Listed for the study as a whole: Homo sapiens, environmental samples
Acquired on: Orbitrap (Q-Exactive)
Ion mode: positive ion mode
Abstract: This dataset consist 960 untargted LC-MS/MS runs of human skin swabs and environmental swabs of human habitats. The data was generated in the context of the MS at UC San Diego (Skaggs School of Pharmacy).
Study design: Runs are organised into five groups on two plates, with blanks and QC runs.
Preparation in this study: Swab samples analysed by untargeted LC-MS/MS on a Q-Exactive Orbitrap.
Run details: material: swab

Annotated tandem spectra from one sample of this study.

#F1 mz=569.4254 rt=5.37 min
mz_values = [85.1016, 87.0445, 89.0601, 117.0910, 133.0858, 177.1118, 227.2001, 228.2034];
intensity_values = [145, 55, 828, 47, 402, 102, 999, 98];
label = ["C6H13+", "C4H7O2+", "C4H9O2+", "C6H13O2+", "", "C8H17O4+", "C14H27O2+", ""]
Interpretation: The ion is C29H61O10+. Likely class: Organooxygen compounds.

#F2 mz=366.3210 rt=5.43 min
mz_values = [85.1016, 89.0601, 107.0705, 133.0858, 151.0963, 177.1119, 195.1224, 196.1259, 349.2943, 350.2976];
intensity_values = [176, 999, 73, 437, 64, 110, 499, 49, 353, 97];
label = ["C6H13+", "", "C4H11O3+", "", "C6H15O4+", "", "C8H19O5+", "", "C19H41O5+", ""]
Interpretation: Likely formula C19H40O5 ([M+NH4]+, ion C19H44NO5+).
Ranked candidates for C19H40O5 [M+NH4]+: 2-[2-[2-(2-undecoxyethoxy)ethoxy]ethoxy]ethanol, CCCCCCCCCCCOCCOCCOCCOCCO 49%; something else 51%

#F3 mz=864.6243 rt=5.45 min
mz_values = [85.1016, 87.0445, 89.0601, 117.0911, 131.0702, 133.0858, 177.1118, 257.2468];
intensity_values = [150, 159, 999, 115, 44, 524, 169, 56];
label = ["C6H13+", "C4H7O2+", "C4H9O2+", "C6H13O2+", "C6H11O3+", "", "C8H17O4+", "C16H33O2+"]
Interpretation: Likely formula C42H86O16 ([M+NH4]+, ion C42H90NO16+). Likely class: Organooxygen compounds.
Ranked candidates for C42H86O16 [M+NH4]+: CCCCCCCCCCCCOCCOCCOCCOCCOCCOCCOCCOCCOCCOCCOCCOCCOCCOCCOCCO 30%; something else 70%

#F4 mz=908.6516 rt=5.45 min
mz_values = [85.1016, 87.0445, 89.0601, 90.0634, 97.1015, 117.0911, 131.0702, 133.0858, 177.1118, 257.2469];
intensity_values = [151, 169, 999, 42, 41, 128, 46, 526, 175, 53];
label = ["C6H13+", "C4H7O2+", "C4H9O2+", "", "C7H13+", "C6H13O2+", "C6H11O3+", "", "C8H17O4+", "C16H33O2+"]
Interpretation: Likely formula C44H90O17 ([M+NH4]+, ion C44H94NO17+). Likely class: Organooxygen compounds.
Ranked candidates for C44H90O17 [M+NH4]+: CCCCCCCCCCCCOCCOCCOCCOCCOCCOCCOCCOCCOCCOCCOCCOCCOCCOCCOCCOCCO 30%; something else 70%

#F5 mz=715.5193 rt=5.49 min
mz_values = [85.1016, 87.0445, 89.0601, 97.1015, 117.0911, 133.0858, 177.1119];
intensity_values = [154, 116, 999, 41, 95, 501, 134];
label = ["C6H13+", "C4H7O2+", "C4H9O2+", "C7H13+", "C6H13O2+", "", "C8H17O4+"]
Interpretation: The ion is C36H75O13+. Likely class: Organooxygen compounds.

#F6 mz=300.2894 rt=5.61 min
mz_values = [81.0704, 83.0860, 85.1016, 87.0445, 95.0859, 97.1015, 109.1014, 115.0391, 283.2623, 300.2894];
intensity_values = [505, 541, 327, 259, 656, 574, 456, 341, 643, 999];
label = ["C6H9+", "C6H11+", "C6H13+", "", "C7H11+", "C7H13+", "C8H13+", "", "C18H35O2+", "precursor"]
Interpretation: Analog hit: Heptadecanoyl Ethanolamide | CCCCCCCCCCCCCCCCC(=O)NCCO | [M+H]+ | delta -14.0157 | -CH2. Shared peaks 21, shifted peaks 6. Formula C18H37NO2, [M+H]+. The formula is firmer than the structure.

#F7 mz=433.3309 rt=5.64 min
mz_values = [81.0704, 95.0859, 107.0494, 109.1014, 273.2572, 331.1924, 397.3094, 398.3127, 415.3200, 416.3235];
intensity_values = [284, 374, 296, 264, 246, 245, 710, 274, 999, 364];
label = ["C6H9+", "C7H11+", "C7H7O+", "C8H13+", "C20H33+", "", "C27H41O2+", "", "C27H43O3+", ""]
Interpretation: The ion is C27H45O4+.

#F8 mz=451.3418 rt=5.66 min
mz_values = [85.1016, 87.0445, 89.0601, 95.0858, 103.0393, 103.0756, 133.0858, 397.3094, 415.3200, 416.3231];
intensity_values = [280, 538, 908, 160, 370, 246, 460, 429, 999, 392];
label = ["C6H13+", "C4H7O2+", "", "C7H11+", "C4H7O3+", "C5H11O2+", "", "C27H41O2+", "C27H43O3+", ""]
Interpretation: The ion is C27H47O5+.

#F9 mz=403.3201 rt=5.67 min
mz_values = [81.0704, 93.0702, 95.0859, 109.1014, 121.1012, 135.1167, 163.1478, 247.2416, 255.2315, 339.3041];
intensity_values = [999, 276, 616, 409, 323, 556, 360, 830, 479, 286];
label = ["C6H9+", "C7H9+", "C7H11+", "C8H13+", "C9H13+", "C10H15+", "C12H19+", "C18H31+", "C16H31O2+", "C25H39+"]
Interpretation: The ion is C26H43O3+.

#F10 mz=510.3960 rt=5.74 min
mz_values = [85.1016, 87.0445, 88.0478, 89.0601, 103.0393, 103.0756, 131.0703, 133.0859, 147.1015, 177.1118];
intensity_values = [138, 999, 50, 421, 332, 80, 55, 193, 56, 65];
label = ["C6H13+", "C4H7O2+", "", "C4H9O2+", "C4H7O3+", "C5H11O2+", "C6H11O3+", "", "C7H15O3+", "C8H17O4+"]
Interpretation: Likely formula C26H52O8 ([M+NH4]+, ion C26H56NO8+).
Ranked candidates for C26H52O8 [M+NH4]+: CCCCCCCCCCCCCCOCCOCCOCCOCCOCCOCC(=O)O 13%; something else 87%

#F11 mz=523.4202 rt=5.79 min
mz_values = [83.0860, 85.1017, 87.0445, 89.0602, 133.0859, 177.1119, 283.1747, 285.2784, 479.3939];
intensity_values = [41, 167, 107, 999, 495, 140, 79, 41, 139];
label = ["C6H11+", "C6H13+", "C4H7O2+", "", "", "", "C12H27O7+", "C18H37O2+", "C26H55O7+"]
Interpretation: Likely formula C28H58O8 ([M+H]+, ion C28H59O8+). Likely class: Organooxygen compounds.
Ranked candidates for C28H58O8 [M+H]+: CCCCCCCCCCCCCCOCCOCCOCCOCCOCCOCCOCCO 47%; something else 53%

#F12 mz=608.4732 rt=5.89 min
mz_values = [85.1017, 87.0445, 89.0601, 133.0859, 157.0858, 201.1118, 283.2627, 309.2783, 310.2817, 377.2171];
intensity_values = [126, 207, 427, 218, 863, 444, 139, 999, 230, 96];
label = ["C6H13+", "C4H7O2+", "", "", "C8H13O3+", "C10H17O4+", "C18H35O2+", "C20H37O2+", "", ""]
Interpretation: Likely formula C32H62O9 ([M+NH4]+, ion C32H66NO9+).

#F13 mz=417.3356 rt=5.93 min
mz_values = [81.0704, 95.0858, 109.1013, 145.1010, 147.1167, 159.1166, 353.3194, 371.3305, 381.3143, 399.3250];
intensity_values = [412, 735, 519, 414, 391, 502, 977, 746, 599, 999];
label = ["C6H9+", "C7H11+", "C8H13+", "C11H13+", "C11H15+", "C12H15+", "", "", "", "C27H43O2+"]
Interpretation: Level 3: related to the [M+H-H2O]+ ion of 7alpha-Hydroxycholesterol, CC(C)CCCC(C)C1CCC2C3C(O)C=C4CC(O)CCC4(C)C3CCC12C, with +O2 (+31.9898 Da). (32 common, 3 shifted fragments) Ion formula C27H45O3+. The formula is firmer than the structure.

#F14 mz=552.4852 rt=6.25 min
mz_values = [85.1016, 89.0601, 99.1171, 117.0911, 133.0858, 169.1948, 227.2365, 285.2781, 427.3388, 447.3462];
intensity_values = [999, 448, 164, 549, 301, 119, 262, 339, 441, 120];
label = ["C6H13+", "", "C7H15+", "C6H13O2+", "", "C12H25+", "C15H31O+", "C18H37O2+", "", ""]
Interpretation: Likely formula C30H62O7 ([M+NH4]+, ion C30H66NO7+). Likely class: Organooxygen compounds.
Ranked candidates for C30H62O7 [M+NH4]+: CCCCCCCCCCCCOCC(C)OCC(C)OCC(C)OCC(C)OCC(C)OCC(C)O 43%; something else 57%

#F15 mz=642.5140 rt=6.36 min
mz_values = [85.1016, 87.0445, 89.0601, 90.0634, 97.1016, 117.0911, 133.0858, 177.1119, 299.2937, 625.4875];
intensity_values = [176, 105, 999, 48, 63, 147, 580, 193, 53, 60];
label = ["C6H13+", "C4H7O2+", "C4H9O2+", "", "C7H13+", "C6H13O2+", "", "C8H17O4+", "C19H39O2+", "C33H69O10+"]
Interpretation: The ion is C33H72NO10+. Likely class: Organooxygen compounds.

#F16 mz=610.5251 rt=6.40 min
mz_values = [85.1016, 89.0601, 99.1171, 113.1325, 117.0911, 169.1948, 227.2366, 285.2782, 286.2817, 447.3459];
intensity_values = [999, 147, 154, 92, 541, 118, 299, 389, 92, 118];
label = ["C6H13+", "", "C7H15+", "C8H17+", "C6H13O2+", "C12H25+", "C15H31O+", "C18H37O2+", "", ""]
Interpretation: Likely formula C33H68O8 ([M+NH4]+, ion C33H72NO8+).
Ranked candidates for C33H68O8 [M+NH4]+: CCCCCCCCCCCCOCC(C)OCC(C)OCC(C)OCC(C)OCC(C)OCC(C)OCC(C)O (in silico) 20%; something else 80%

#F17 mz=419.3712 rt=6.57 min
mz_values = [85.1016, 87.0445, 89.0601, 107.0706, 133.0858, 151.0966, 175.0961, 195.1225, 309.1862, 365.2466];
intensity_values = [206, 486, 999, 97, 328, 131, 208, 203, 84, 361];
label = ["C6H13+", "C4H7O2+", "", "C4H11O3+", "", "C6H15O4+", "C8H15O4+", "C8H19O5+", "", ""]
Interpretation: Likely formula C24H50O5 ([M+H]+, ion C24H51O5+). Likely class: Organooxygen compounds.
Ranked candidates for C24H50O5 [M+H]+: 2-[2-[2-(2-hexadecoxyethoxy)ethoxy]ethoxy]ethanol, CCCCCCCCCCCCCCCCOCCOCCOCCOCCO 53%; something else 47%
